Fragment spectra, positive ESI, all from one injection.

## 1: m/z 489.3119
strong (>30%): 229.155 [C11H21N2O3+] 475.174 120.081 [C8H10N+]
medium (5-30%): 70.065 [C4H8N+] 241.133 [C15H17N2O+] 261.159 [C15H21N2O2+] 233.166 299.144 457.157 230.154 [C15H20NO+] 86.096 [C5H12N+] 121.083 160.042 283.145 [C17H19N2O2+] 265.105 212.109 255.111 170.057 [C6H8N3O3+] 323.136 [C14H19N4O5+ loss of C12H22] 242.145 310.148
weak (<5%): 237.036 315.137 204.082 415.157 234.098 234.162 239.127 [C13H19O4+] 240.097 368.055
Result: The ion is C26H41N4O5+. Estimated probability 0.98. Retention 3.9 min.

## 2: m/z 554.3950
strong (>30%): 229.155 [C11H21N2O3+] 199.181 [C11H23N2O+] 227.175 [C12H23N2O2+]
medium (5-30%): 328.223 [C16H30N3O4+] 70.065 [C4H8N+] 86.097 [C5H12N+] 230.157
weak (<5%): 200.184 197.129 299.144
Result: Ion C28H52N5O6+, likely [M+H]+ of C28H51N5O6; structure open. Estimated probability 0.98. Retention 3.9 min.

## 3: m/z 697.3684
strong (>30%): 697.361 [precursor]
medium (5-30%): 70.065 [C4H8N+] 475.173 [C32H24FO3+] 213.130 226.129 [C9H16N5O2+] 145.046 301.115 [C12H13N8O2+]
weak (<5%): 99.057 136.072 [C3H10N3O3+] 189.075 547.745 622.005 217.140 [C15H18F+] 276.087 [C15H10N5O+] 502.673 661.080 305.132 [C24H17+]
Result: Formula only (level 4): C38H45FN8O4, [M+H]+. Retention 3.5 min.

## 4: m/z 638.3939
strong (>30%): 215.140 [C10H19N2O3+]
medium (5-30%): 214.119 [C9H16N3O3+] 425.274 186.124 [C8H16N3O2+] 311.173 [C14H23N4O4+] 216.142 211.145 [C11H19N2O2+] 277.154 [C15H21N2O3+] 249.159 [C14H21N2O2+] 183.149 [C10H19N2O+] 70.065 [C4H8N+] 426.278 136.077 [C8H10NO+] 424.259
weak (<5%): 228.134 184.149 169.099 396.260
Result: Ion C30H52N7O8+, likely [M+H]+ of C30H51N7O8; structure open. Class: Polypeptides. Estimated probability 0.90. Retention 3.5 min.

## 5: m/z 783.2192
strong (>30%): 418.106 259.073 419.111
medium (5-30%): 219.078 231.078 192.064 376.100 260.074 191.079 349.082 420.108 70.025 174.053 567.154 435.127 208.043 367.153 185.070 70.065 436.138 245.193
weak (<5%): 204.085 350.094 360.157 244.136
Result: No annotation. Retention 3.6 min.

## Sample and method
Sample origin: Homo sapiens
MS platform: maXis
Study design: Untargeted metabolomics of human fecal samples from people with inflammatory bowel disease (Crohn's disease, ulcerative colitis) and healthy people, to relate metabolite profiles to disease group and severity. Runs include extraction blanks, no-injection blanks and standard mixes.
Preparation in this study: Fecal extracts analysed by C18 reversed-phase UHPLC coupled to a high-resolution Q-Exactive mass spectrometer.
Material: feces
Clinical group: Crohn's disease
Study: IBD Severity Part 2 Human Samples
Keywords: Human, IBD, Fecal, Serum
